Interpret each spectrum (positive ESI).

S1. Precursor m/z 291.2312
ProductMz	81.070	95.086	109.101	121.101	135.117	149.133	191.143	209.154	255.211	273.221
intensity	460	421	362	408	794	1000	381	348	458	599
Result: The ion is C19H31O2+. RT = 255 s.
Assigned peaks: 273.221 C19H29O+ loss of H2O; 255.211 C19H27+ loss of 2 H2O; 209.154 C13H21O2+ loss of C6H10; 191.143 C13H19O+; 149.133 C11H17+; 135.117 C10H15+; 121.101 C9H13+; 109.101 C8H13+; 95.086 C7H11+; 81.070 C6H9+

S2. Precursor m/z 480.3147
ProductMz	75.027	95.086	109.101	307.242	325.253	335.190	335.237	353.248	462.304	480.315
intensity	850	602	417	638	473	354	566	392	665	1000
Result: Ion C27H46NO4S+, likely [M+H]+ of C27H45NO4S; structure open. Class: Steroids and steroid derivatives. RT = 256 s.
Assigned peaks: 480.315 precursor; 462.304 C27H44NO3S+ loss of H2O; 353.248 C24H33O2+; 335.237 C24H31O+; 335.190 C19H29NO2S+•; 325.253 C23H33O+; 109.101 C8H13+; 95.086 C7H11+; 75.027 C3H7S+
Candidates for C27H45NO4S [M+H]+, with the chance of each: CSCCNC(=O)C=CC(C)C1CCC2C3C(O)C(O)C4CC(O)CCC4(C)C3CCC12C (in silico) 11%; CSCCNC(=O)CC=C(C)C1CCC2C3C(O)CC4CC(O)CCC4(C)C3CC(O)C12C (in silico) 4%; none of these 85%

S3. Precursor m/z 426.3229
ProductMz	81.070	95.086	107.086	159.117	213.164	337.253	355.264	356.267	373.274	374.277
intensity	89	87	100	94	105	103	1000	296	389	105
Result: cholic acid, C24H40O5, [M+NH4]+, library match (level 2). SMILES CC(CCC(=O)O)C1CCC2C3C(O)CC4CC(O)CCC4(C)C3CC(O)C12C. Class: Steroids and steroid derivatives. RT = 256 s.
Assigned peaks: 373.274 C24H37O3+ loss of 2 H2O + NH3; 355.264 C24H35O2+ loss of H9NO3; 337.253 C24H33O+ loss of H11NO4; 213.164 C16H21+; 159.117 C12H15+; 107.086 C8H11+; 95.086 C7H11+; 81.070 C6H9+

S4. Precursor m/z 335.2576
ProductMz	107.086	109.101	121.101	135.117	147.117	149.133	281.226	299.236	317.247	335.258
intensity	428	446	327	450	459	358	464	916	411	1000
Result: Tentative: 11-Keto-pregnanediol (C21H34O3, [M+H]+), C1CC2CC(O)CCC2(C)C2C(=O)CC3(C)C(C(C)O)CCC3C12, or a close isomer. (Lipids and lipid-like molecules / Steroids and steroid derivatives). RT = 258 s.
Assigned peaks: 335.258 precursor; 317.247 C21H33O2+ loss of H2O; 299.236 C21H31O+ loss of 2 H2O; 281.226 C21H29+ loss of 3 H2O; 149.133 C11H17+; 147.117 C11H15+; 135.117 C10H15+; 121.101 C9H13+; 109.101 C8H13+; 107.086 C8H11+

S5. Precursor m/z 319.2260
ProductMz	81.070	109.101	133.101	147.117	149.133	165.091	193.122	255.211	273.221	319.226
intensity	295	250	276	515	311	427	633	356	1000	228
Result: The ion is C20H31O3+. Class: Prenol lipids. RT = 259 s.
Assigned peaks: 319.226 precursor; 273.221 C19H29O+ loss of CH2O2; 255.211 C19H27+ loss of CH2O2 + H2O; 193.122 C12H17O2+; 165.091 C10H13O2+; 149.133 C11H17+; 147.117 C11H15+; 133.101 C10H13+; 109.101 C8H13+; 81.070 C6H9+

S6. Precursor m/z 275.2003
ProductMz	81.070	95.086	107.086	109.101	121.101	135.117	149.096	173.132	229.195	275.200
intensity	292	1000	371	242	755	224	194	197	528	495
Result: The ion is C18H27O2+. RT = 259 s.
Assigned peaks: 275.200 precursor; 229.195 C17H25+ loss of CH2O2; 173.132 C13H17+; 149.096 C10H13O+; 135.117 C10H15+; 121.101 C9H13+; 109.101 C8H13+; 107.086 C8H11+; 95.086 C7H11+; 81.070 C6H9+

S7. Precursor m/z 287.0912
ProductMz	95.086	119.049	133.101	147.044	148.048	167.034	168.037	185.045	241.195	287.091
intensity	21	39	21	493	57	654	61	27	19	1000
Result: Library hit: Sakuranetin; C16H14O5; [M+H]+; c1c(OC)cc(O)c2c1OC(c1ccc(O)cc1)CC2=O. Class: Phenylpropanoids and polyketides > Flavonoids. RT = 262 s.
Assigned peaks: 287.091 precursor; 167.034 C8H7O4+; 147.044 C9H7O2+; 119.049 C8H7O+

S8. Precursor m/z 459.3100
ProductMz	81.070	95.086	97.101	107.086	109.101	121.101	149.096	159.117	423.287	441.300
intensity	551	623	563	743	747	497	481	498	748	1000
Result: The ion is C28H43O5+. RT = 262 s.
Assigned peaks: 441.300 C28H41O4+ loss of H2O; 423.287 C28H39O3+ loss of 2 H2O; 159.117 C12H15+; 149.096 C10H13O+; 121.101 C9H13+; 109.101 C8H13+; 107.086 C8H11+; 97.101 C7H13+; 95.086 C7H11+; 81.070 C6H9+

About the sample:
Sample origin: Rattus norvegicus
MS platform: Q Exactive
Preparation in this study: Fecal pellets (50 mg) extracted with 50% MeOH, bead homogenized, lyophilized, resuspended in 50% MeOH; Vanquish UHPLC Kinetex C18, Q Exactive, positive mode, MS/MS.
Sample metadata: material: feces
Title: ONR RatStudy
